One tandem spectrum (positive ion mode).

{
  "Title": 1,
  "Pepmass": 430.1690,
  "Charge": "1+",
  "msms": [[86.096, 42], [303.123, 29, "C17H19O5+"], [305.102, 29, "C16H17O6+"], [321.098, 39], [331.117, 76, "C18H19O6+ (CH9NO4 lost)"], [335.113, 27], [349.090, 71, "C17H17O8+ (C2H11NO2 lost)"], [349.128, 92, "C18H21O7+ (CH7NO3 lost)"], [359.112, 48, "C19H19O7+ (H9NO3 lost)"], [367.099, 61], [367.137, 45, "C18H23O8+ (CH5NO2 lost)"], [377.085, 35], [377.123, 100, "C19H21O8+ (2 H2O + NH3 lost)"], [384.151, 28], [384.192, 42], [385.179, 59], [395.095, 45], [395.132, 86, "C19H23O9+ (H2O + NH3 lost)"], [398.191, 34], [412.148, 50], [412.188, 36], [413.139, 32]]
}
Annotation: Composition C19H28NO10+; not identified further. Estimated probability 0.99. Retention time: 3.5 min.

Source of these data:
Source given for the study: environmental samples
Instrument: LTQ Orbitrap Elite
Sample: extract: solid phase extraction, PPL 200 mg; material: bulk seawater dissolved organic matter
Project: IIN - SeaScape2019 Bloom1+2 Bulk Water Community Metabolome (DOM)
